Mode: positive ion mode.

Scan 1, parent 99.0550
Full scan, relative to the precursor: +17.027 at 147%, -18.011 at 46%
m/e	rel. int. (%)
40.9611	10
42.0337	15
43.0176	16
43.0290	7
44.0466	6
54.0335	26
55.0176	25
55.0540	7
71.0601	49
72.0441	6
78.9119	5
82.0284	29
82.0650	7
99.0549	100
Ion formula C4H7N2O+; adduct and structure open. Eluted at 426 s. Collision energy 35.
Peak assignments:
- 42.0337 C2H4N+
- 43.0176 C2H3O+
- 54.0335 C3H4N+
- 55.0176 C3H3O+
- 71.0601 C3H7N2+
- 72.0441 C3H6NO+
- 82.0284 C4H4NO+
- 99.0549 C4H7N2O+ (precursor)

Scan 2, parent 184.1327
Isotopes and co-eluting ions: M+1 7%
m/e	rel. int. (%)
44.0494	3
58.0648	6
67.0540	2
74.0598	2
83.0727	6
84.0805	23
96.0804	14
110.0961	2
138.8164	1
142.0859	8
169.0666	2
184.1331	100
Ion formula C10H18NO2+; adduct and structure open. Eluted at 429 s. Collision energy 35.
Peak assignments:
- 44.0494 C2H6N+
- 58.0648 C3H8N+
- 67.0540 C5H7+
- 74.0598 C3H8NO+
- 84.0805 C5H10N+
- 96.0804 C6H10N+
- 110.0961 C7H12N+
- 142.0859 C7H12NO2+
- 184.1331 C10H18NO2+ (precursor)

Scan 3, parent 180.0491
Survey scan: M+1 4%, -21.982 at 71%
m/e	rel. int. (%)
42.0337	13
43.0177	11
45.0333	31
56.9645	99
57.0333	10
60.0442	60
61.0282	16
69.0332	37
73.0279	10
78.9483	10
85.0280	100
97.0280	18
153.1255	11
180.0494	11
C4H7N5NaO2+; most likely C4H7N5O2 as [M+Na]+. No structure assigned. This ion alone may not settle the call. Eluted at 433 s. Collision energy 35.
Peak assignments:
- 42.0337 C2H4N+
- 60.0442 C2H6NO+
- 180.0494 C4H7N5NaO2+ (precursor)

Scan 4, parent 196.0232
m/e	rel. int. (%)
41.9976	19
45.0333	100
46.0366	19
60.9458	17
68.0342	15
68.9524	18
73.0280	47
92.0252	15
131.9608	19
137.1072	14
C4H7KN5O2+; most likely C4H7N5O2 as [M+K]+. No structure assigned. This ion alone may not settle the call. Eluted at 434 s. Collision energy 35.
Peak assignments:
- 41.9976 CNO+

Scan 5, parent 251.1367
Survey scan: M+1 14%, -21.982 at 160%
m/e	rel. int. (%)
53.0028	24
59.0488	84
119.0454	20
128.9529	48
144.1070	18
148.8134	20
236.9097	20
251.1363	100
Ion formula C11H20N2NaO3+; adduct and structure open. Class: Carboxylic acids and derivatives. This ion alone may not settle the call. Eluted at 461 s. Collision energy 35.
Peak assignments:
- 53.0028 C3HO+
- 59.0488 C3H7O+
- 251.1363 C11H20N2NaO3+ (precursor)

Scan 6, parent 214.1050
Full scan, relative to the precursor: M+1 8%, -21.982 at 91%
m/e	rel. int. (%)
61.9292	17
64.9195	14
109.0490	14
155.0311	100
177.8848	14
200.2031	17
Ion formula C8H17NNaO4+; adduct and structure open. This ion alone may not settle the call. Eluted at 463 s. Collision energy 35.
Peak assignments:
- 109.0490 C3H9O4+
- 155.0311 C5H8NaO4+

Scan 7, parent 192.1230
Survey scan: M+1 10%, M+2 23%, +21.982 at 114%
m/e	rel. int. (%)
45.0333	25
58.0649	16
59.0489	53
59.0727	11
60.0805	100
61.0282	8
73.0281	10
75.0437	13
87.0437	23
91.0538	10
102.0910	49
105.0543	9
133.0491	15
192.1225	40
C8H18NO4+; most likely C8H18NO4 as [M]+. No structure assigned. Eluted at 463 s. Collision energy 35.
Chance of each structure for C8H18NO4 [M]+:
- COC(C(=O)O)C(O)C[N+](C)(C)C (in silico): 15%
- COC(=O)C(O)C(O)C[N+](C)(C)C (in silico): 4%
- other: 81%
Peak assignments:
- 45.0333 C2H5O+
- 58.0649 C3H8N+
- 59.0489 C3H7O+
- 60.0805 C3H10N+
- 61.0282 C2H5O2+
- 73.0281 C3H5O2+
- 75.0437 C3H7O2+
- 87.0437 C4H7O2+
- 91.0538 C7H7+
- 102.0910 C5H12NO+
- 105.0543 C4H9O3+
- 133.0491 C5H9O4+
- 192.1225 C8H18NO4+ (precursor)

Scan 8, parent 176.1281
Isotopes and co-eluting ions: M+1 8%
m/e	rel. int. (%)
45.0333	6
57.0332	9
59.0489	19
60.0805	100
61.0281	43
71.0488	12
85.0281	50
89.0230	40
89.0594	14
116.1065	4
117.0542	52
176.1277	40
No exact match. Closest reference: Carnitine, C[N+](C)(C)CC(O)CC(=O)[O-] ([M+H]+ 162.1125), shifted by +14.0157 (+CH2). Likely C8H17NO3, observed as [M+H]+. The link is tentative. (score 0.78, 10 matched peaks). Eluted at 477 s. Collision energy 35.
Peak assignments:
- 57.0332 C3H5O+
- 60.0805 C3H10N+
- 61.0281 C2H5O2+
- 71.0488 C4H7O+
- 85.0281 C4H5O2+
- 116.1065 C6H14NO+
- 117.0542 C5H9O3+
- 176.1277 C8H18NO3+ (precursor)

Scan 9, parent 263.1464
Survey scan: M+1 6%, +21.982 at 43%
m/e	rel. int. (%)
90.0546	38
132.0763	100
Ion formula C8H19N6O4+; adduct and structure open. Eluted at 480 s. Collision energy 35.
Peak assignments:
- 90.0546 C3H8NO2+
- 132.0763 C4H10N3O2+

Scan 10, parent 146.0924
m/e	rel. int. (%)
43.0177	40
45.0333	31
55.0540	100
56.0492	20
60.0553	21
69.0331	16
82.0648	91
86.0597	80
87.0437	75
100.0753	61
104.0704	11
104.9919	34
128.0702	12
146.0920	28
Ion formula C5H12N3O2+; adduct and structure open. Eluted at 483 s. Collision energy 35.
Peak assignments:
- 43.0177 C2H3O+
- 45.0333 C2H5O+
- 55.0540 C4H7+
- 56.0492 C3H6N+
- 69.0331 C4H5O+
- 86.0597 C4H8NO+
- 87.0437 C4H7O2+
- 104.0704 C4H10NO2+
- 146.0920 C5H12N3O2+ (precursor)

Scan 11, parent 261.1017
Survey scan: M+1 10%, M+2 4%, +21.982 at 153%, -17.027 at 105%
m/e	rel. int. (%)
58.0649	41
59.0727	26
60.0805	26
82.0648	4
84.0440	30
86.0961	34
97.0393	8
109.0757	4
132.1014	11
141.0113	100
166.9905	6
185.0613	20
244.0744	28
Ion formula C9H17N4O3S+; adduct and structure open. This ion alone may not settle the call. Eluted at 500 s. Collision energy 35.
Peak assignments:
- 58.0649 C3H8N+
- 60.0805 C3H10N+
- 82.0648 C5H8N+
- 84.0440 C4H6NO+
- 86.0961 C5H12N+
- 97.0393 C4H5N2O+
- 109.0757 C6H9N2+
- 132.1014 C6H14NO2+
- 141.0113 C5H5N2OS+
- 185.0613 C7H11N3OS+•
- 244.0744 C9H14N3O3S+

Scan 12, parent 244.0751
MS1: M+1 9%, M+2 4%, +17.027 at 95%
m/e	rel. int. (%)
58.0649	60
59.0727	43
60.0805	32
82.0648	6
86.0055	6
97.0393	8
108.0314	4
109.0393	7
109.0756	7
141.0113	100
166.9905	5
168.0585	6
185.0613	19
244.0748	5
Ion formula C9H14N3O3S+; adduct and structure open. Co-elutes with scan 11, which gives this ion as a fragment: possibly formed in the source. Eluted at 500 s. Collision energy 35.
Peak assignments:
- 58.0649 C3H8N+
- 60.0805 C3H10N+
- 82.0648 C5H8N+
- 86.0055 C3H4NS+
- 97.0393 C4H5N2O+
- 109.0393 C5H5N2O+
- 109.0756 C6H9N2+
- 141.0113 C5H5N2OS+
- 168.0585 C7H10N3S+
- 185.0613 C7H11N3OS+•
- 244.0748 C9H14N3O3S+ (precursor)

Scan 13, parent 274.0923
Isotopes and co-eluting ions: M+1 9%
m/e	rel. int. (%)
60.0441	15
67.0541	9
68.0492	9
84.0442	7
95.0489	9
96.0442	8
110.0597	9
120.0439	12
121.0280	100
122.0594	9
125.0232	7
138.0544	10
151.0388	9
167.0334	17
Ion formula C11H16NO7+; adduct and structure open. Eluted at 501 s. Collision energy 35.
Peak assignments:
- 60.0441 C2H6NO+
- 67.0541 C5H7+
- 68.0492 C4H6N+
- 84.0442 C4H6NO+
- 95.0489 C6H7O+
- 96.0442 C5H6NO+
- 110.0597 C6H8NO+
- 120.0439 C7H6NO+
- 121.0280 C7H5O2+
- 122.0594 C7H8NO+
- 125.0232 C6H5O3+
- 138.0544 C7H8NO2+
- 151.0388 C8H7O3+
- 167.0334 C8H7O4+

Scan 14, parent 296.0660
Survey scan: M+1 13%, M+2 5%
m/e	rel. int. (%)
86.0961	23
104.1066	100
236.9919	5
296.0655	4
[M+K]+ of C8H20NO6P: Glycero-3-phosphocholine, C[N+](C)(C)CCOP(=O)([O-])OCC(O)CO. Eluted at 508 s. Collision energy 35.
Chance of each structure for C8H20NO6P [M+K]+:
- Glycero-3-phosphocholine, C[N+](C)(C)CCOP(=O)([O-])OCC(O)CO: 95%
- other: 5%
Peak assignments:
- 86.0961 C5H12N+
- 104.1066 C5H14NO+ choline
- 236.9919 C5H11KO6P+ from *CCOP(=O)([O-])OCC(O)CO
- 296.0655 C8H20KNO6P+ (precursor)

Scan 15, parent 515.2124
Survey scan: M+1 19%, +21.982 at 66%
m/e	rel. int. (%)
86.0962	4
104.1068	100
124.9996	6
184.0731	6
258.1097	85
Ion formula C16H41N2O12P2+; adduct and structure open. Eluted at 509 s. Collision energy 35.
Peak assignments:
- 86.0962 C5H12N+
- 104.1068 C5H14NO+
- 124.9996 C2H6O4P+
- 184.0731 C5H15NO4P+
- 258.1097 C8H21NO6P+

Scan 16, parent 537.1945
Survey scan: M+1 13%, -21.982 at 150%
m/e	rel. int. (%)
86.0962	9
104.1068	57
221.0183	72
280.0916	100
Ion formula C16H40N2NaO12P2+; adduct and structure open. Eluted at 509 s. Collision energy 35.
Peak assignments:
- 86.0962 C5H12N+
- 104.1068 C5H14NO+
- 280.0916 C8H20NNaO6P+

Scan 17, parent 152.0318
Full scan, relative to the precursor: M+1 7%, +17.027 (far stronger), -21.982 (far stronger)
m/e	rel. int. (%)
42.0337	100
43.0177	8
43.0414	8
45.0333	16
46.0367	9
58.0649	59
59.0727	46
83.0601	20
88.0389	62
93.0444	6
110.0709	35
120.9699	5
Ion formula C5H7NNaO3+; adduct and structure open. This ion alone may not settle the call. Eluted at 510 s. Collision energy 35.
Peak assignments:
- 42.0337 C2H4N+
- 43.0177 C2H3O+
- 45.0333 C2H5O+
- 88.0389 C3H6NO2+

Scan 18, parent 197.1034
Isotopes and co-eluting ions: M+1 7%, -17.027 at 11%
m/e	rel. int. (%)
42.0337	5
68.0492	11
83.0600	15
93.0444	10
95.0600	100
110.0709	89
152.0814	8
C8H13N4O2+; most likely C8H12N4O2 as [M+H]+. No structure assigned. Eluted at 510 s. Collision energy 35.
Chance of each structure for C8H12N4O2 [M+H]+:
- 2-acetamido-3-(1H-imidazol-5-yl)propanamide, CC(=O)NC(Cc1cnc[nH]1)C(N)=O: 43%
- N-acetyl-2-amino-3-(1H-imidazol-5-yl)propanamide, CC(=O)NC(=O)C(N)Cc1cnc[nH]1: 32%
- other: 25%
Peak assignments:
- 42.0337 C2H4N+
- 68.0492 C4H6N+
- 83.0600 C4H7N2+
- 93.0444 C5H5N2+
- 95.0600 C5H7N2+
- 110.0709 C5H8N3+
- 152.0814 C7H10N3O+

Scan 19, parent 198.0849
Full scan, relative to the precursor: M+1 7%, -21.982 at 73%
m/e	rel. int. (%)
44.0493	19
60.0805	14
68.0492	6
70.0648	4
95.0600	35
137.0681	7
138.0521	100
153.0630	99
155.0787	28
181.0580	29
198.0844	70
Tentative: Citrulline (C6H13N3O3, [M+Na]+), NC(=O)NCCCC(N)C(=O)O, or a close isomer. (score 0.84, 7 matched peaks). Eluted at 519 s. Collision energy 35.
Peak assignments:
- 137.0681 C5H10N2NaO+
- 138.0521 C5H9NNaO2+
- 153.0630 C5H10N2NaO2+
- 155.0787 C5H12N2NaO2+
- 181.0580 C6H10N2NaO3+
- 198.0844 C6H13N3NaO3+ (precursor)

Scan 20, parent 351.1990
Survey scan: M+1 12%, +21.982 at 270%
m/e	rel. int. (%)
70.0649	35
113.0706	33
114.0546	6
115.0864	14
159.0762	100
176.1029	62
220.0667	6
Ion formula C12H27N6O6+; adduct and structure open. Eluted at 521 s. Collision energy 35.
Peak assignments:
- 70.0649 C4H8N+
- 113.0706 C5H9N2O+
- 114.0546 C5H8NO2+
- 115.0864 C5H11N2O+
- 159.0762 C6H11N2O3+
- 176.1029 C6H14N3O3+
- 220.0667 C5H10N5O5+

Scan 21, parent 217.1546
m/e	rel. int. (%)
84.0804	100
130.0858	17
C10H21N2O3+; most likely C10H20N2O3 as [M+H]+. No structure assigned. Eluted at 530 s. Collision energy 35.
Chance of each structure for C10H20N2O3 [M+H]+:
- 2-amino-6-morpholin-4-ylhexanoic acid, NC(CCCCN1CCOCC1)C(=O)O: 6%
- NC(CCCCNCCCC=O)C(=O)O (in silico): 4%
- other: 90%
Peak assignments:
- 84.0804 C5H10N+
- 130.0858 C6H12NO2+

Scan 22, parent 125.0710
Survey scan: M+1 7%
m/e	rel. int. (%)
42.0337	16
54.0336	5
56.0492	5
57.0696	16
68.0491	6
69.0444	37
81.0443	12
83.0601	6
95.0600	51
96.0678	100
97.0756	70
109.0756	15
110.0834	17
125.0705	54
C6H9N2O+; most likely C6H8N2O as [M+H]+. No structure assigned. Eluted at 534 s. Collision energy 35.
Chance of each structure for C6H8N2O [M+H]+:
- 2-(3-methylimidazol-4-yl)acetaldehyde, Cn1cncc1CC=O: 10%
- Cn1cnc(CC=O)c1: 10%
- 4-methylpyrazine-1-carbaldehyde, CN1C=CN(C=O)C=C1: 3%
- other: 77%
Peak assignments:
- 42.0337 C2H4N+
- 54.0336 C3H4N+
- 56.0492 C3H6N+
- 57.0696 C4H9+
- 68.0491 C4H6N+
- 69.0444 C3H5N2+
- 81.0443 C4H5N2+
- 83.0601 C4H7N2+
- 95.0600 C5H7N2+
- 97.0756 C5H9N2+
- 125.0705 C6H9N2O+ (precursor)

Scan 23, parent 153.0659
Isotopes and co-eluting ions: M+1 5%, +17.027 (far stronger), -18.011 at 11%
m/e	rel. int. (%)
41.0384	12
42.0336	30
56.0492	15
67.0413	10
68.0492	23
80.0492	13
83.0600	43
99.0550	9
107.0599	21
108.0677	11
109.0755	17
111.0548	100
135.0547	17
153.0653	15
Ion formula C7H9N2O2+; adduct and structure open. Eluted at 534 s. Collision energy 35.
Peak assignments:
- 41.0384 C3H5+
- 42.0336 C2H4N+
- 56.0492 C3H6N+
- 68.0492 C4H6N+
- 80.0492 C5H6N+
- 83.0600 C4H7N2+
- 99.0550 C4H7N2O+
- 107.0599 C6H7N2+
- 108.0677 C6H8N2+•
- 109.0755 C6H9N2+
- 111.0548 C5H7N2O+
- 135.0547 C7H7N2O+
- 153.0653 C7H9N2O2+ (precursor)

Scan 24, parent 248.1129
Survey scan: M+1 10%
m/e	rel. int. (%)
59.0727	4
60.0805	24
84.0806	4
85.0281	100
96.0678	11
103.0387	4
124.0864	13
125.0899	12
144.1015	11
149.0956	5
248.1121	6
[M+H]+ of CAR 3:1;O2, C10H17NO6 (rule-based lipid annotation). Eluted at 535 s. Collision energy 35.
Peak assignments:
- 60.0805 C3H10N+
- 84.0806 C5H10N+
- 85.0281 C4H5O2+
- 103.0387 C4H7O3+
- 144.1015 C7H14NO2+
- 248.1121 C10H18NO6+ (precursor)

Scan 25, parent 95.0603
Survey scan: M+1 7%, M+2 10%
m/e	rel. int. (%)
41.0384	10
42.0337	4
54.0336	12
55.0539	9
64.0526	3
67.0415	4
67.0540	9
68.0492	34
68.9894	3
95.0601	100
Ion formula C5H7N2+; adduct and structure open. May be an in-source fragment. Eluted at 540 s. Collision energy 35.
Peak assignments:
- 41.0384 C3H5+
- 42.0337 C2H4N+
- 54.0336 C3H4N+
- 55.0539 C4H7+
- 68.0492 C4H6N+
- 95.0601 C5H7N2+ (precursor)

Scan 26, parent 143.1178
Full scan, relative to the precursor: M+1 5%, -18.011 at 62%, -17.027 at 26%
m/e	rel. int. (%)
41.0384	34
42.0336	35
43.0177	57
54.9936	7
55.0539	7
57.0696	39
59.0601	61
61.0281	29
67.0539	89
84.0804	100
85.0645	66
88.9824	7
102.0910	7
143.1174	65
Ion formula C7H15N2O+; adduct and structure open. Eluted at 547 s. Collision energy 35.
Peak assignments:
- 41.0384 C3H5+
- 42.0336 C2H4N+
- 43.0177 C2H3O+
- 55.0539 C4H7+
- 57.0696 C4H9+
- 59.0601 C2H7N2+
- 67.0539 C5H7+
- 84.0804 C5H10N+
- 85.0645 C5H9O+
- 102.0910 C5H12NO+
- 143.1174 C7H15N2O+ (precursor)

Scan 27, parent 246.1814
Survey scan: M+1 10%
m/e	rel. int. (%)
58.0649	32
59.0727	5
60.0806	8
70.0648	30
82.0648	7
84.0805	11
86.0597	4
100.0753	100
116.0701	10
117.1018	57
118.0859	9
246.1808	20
Ion formula C11H24N3O3+; adduct and structure open. Eluted at 549 s. Collision energy 35.
Chance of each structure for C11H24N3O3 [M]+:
- C[N+](C)(C)CC(=O)NCCCCC(N)C(=O)O: 22%
- C[N+](C)(C)CC(=O)NC(CCCCN)C(=O)O (in silico): 12%
- other: 66%
Peak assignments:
- 58.0649 C3H8N+
- 60.0806 C3H10N+
- 70.0648 C4H8N+
- 82.0648 C5H8N+
- 84.0805 C5H10N+
- 86.0597 C4H8NO+
- 100.0753 C5H10NO+
- 116.0701 C5H10NO2+
- 117.1018 C5H13N2O+
- 118.0859 C5H12NO2+
- 246.1808 C11H24N3O3+ (precursor)

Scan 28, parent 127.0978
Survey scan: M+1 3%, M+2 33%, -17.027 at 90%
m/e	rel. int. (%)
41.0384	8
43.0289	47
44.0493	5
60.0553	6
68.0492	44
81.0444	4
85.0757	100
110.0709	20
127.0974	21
C5H11N4+; most likely C5H10N4 as [M+H]+. No structure assigned. Eluted at 557 s. Collision energy 35.
Chance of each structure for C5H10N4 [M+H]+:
- 2-(3-cyanopropyl)guanidine, N#CCCCN=C(N)N: 50%
- CC1CC=NN1C(=N)N (in silico): 3%
- other: 47%
Peak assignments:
- 41.0384 C3H5+
- 44.0493 C2H6N+
- 68.0492 C4H6N+
- 81.0444 C4H5N2+
- 85.0757 C4H9N2+
- 110.0709 C5H8N3+
- 127.0974 C5H11N4+ (precursor)

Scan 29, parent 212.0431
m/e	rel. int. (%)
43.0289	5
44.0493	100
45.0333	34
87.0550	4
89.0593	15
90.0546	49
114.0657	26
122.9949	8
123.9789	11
Level 3: C4H10N3O5P | [M+H]+ | Phosphocreatine or isomer | CN(CC(=O)O)C(N)=NP(=O)(O)O. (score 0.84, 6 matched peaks). Eluted at 560 s. Collision energy 35.
Peak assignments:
- 44.0493 C2H6N+
- 87.0550 C3H7N2O+
- 90.0546 C3H8NO2+
- 114.0657 C4H8N3O+
- 123.9789 CH3NO4P+

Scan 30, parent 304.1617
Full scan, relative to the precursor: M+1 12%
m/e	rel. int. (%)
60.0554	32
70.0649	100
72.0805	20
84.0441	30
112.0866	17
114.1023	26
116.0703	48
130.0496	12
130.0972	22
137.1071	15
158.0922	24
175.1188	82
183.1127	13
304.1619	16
C11H22N5O5+; most likely C11H21N5O5 as [M+H]+. No structure assigned. Class: Carboxylic acids and derivatives. Eluted at 563 s. Collision energy 35.
Chance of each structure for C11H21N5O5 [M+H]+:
- gamma-Glutamylarginine, N=C(N)NCCCC(NC(=O)CCC(N)C(=O)O)C(=O)O: 45%
- other: 55%
Peak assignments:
- 70.0649 C4H8N+
- 72.0805 C4H10N+
- 84.0441 C4H6NO+
- 112.0866 C5H10N3+
- 114.1023 C5H12N3+
- 116.0703 C5H10NO2+
- 130.0496 C5H8NO3+
- 130.0972 C5H12N3O+
- 137.1071 C8H13N2+
- 158.0922 C6H12N3O2+
- 175.1188 C6H15N4O2+
- 183.1127 C9H15N2O2+
- 304.1619 C11H22N5O5+ (precursor)

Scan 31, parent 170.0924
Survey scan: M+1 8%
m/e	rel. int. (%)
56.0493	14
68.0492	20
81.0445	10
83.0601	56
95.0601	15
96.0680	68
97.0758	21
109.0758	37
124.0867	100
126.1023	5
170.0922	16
Ion formula C7H12N3O2+; adduct and structure open. Eluted at 566 s. Collision energy 35.
Peak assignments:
- 56.0493 C3H6N+
- 68.0492 C4H6N+
- 81.0445 C4H5N2+
- 83.0601 C4H7N2+
- 95.0601 C5H7N2+
- 97.0758 C5H9N2+
- 109.0758 C6H9N2+
- 124.0867 C6H10N3+
- 126.1023 C6H12N3+
- 170.0922 C7H12N3O2+ (precursor)

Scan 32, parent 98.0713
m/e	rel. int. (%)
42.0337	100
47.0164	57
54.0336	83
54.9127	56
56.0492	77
C4H8N3+; most likely C4H7N3 as [M+H]+. No structure assigned. Eluted at 811 s. Collision energy 35.
Peak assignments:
- 42.0337 C2H4N+
- 54.0336 C3H4N+
- 56.0492 C3H6N+

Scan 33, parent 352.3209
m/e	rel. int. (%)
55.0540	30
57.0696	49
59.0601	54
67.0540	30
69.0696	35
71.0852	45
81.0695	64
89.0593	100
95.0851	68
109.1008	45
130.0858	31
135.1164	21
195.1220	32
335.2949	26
Ion formula C22H42NO2+; adduct and structure open. Eluted at 876 s. Collision energy 35.
Peak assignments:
- 55.0540 C4H7+
- 57.0696 C4H9+
- 67.0540 C5H7+
- 69.0696 C5H9+
- 71.0852 C5H11+
- 81.0695 C6H9+
- 95.0851 C7H11+
- 109.1008 C8H13+
- 135.1164 C10H15+

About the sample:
Organism: Homo sapiens
Acquired on: Thermo Orbitrap Fusion Lumos Tribrid
Time: day 28 after CAR T infusion
Clinical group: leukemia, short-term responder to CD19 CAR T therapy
Method: HILIC positive
Treatment: CD19 CAR T cell therapy
Material: bone marrow serum
Run details: sample source: Bone marrow serum
Dataset: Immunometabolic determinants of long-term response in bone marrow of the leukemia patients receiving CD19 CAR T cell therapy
